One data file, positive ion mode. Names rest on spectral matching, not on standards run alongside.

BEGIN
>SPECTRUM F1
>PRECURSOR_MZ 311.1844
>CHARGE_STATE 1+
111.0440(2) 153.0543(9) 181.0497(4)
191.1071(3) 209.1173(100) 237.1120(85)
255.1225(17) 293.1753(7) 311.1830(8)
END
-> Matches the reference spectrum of pranolium. Formula C18H26NO2, ion [M+Na]+, structure OC(COc1cccc2ccccc12)C[N+](C)(C)C(C)C. tR 9.3 min.
Assigned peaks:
- 111.0440 = C6H7O2+
- 191.1071 = C12H15O2+
- 209.1173 = C13H16NNa+•
- 237.1120 = C14H16NNaO+•
- 255.1225 = C14H18NNaO2+•
- 311.1830 = precursor

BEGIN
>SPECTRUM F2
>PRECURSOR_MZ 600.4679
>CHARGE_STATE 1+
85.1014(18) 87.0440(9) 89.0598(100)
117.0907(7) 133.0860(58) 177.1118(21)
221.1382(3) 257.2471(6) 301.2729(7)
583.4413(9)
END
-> Tentative: Polidocanol (C30H62O10, [M+NH4]+), CCCCCCCCCCCCOCCOCCOCCOCCOCCOCCOCCOCCOCCO, or a close isomer. Chain, branch and double-bond positions are not determined. tR 10.8 min.
Assigned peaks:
- 85.1014 = C6H13+
- 87.0440 = C4H7O2+
- 89.0598 = C4H9O2+
- 117.0907 = C6H13O2+
- 133.0860 = C6H13O3+
- 177.1118 = C8H17O4+
- 221.1382 = C10H21O5+
- 257.2471 = C16H33O2+
- 301.2729 = C18H37O3+
- 583.4413 = C30H63O10+

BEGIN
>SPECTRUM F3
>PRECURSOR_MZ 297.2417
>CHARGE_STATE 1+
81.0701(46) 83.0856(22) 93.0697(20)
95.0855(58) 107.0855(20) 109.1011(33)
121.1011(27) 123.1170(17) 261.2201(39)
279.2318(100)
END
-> [M+H]+ of C18H32O3. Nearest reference: FA 18:2;O; the fit is partial. tR 9.7 min.
Assigned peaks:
- 81.0701 = C6H9+
- 83.0856 = C6H11+
- 93.0697 = C7H9+
- 95.0855 = C7H11+
- 107.0855 = C8H11+
- 109.1011 = C8H13+
- 121.1011 = C9H13+
- 123.1170 = C9H15+
- 261.2201 = C18H29O+
- 279.2318 = C18H31O2+

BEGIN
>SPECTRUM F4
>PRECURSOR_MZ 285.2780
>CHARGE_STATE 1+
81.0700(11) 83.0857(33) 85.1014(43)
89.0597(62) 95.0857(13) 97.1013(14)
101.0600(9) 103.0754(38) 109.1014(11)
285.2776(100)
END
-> [M+H]+ of C18H36O2. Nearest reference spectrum Ethyl palmitate, C(CCCC)CCCCCCCCCCC(=O)OCC; the fit is partial, so an isomer is as likely. Branching and double-bond position are not determined by this spectrum. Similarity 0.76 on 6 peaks. tR 0.4 min.
Assigned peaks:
- 83.0857 = C6H11+
- 85.1014 = C6H13+
- 95.0857 = C7H11+
- 97.1013 = C7H13+
- 103.0754 = C5H11O2+
- 285.2776 = precursor

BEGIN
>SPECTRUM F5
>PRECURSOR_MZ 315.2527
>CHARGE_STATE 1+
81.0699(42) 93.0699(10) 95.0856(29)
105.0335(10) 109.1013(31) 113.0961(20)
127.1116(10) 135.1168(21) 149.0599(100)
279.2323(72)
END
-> [M+H]+ of C18H34O4. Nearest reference: FA 18:1;O2; the fit is partial. tR 8.9 min.
Assigned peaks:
- 81.0699 = C6H9+
- 93.0699 = C7H9+
- 95.0856 = C7H11+
- 105.0335 = C7H5O+
- 109.1013 = C8H13+
- 113.0961 = C7H13O+
- 135.1168 = C10H15+
- 279.2323 = C18H31O2+

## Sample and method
Mass spectrometer: Q Exactive
Run type: blank
Data set: Coral Reef DOM - HRAMP
Accession: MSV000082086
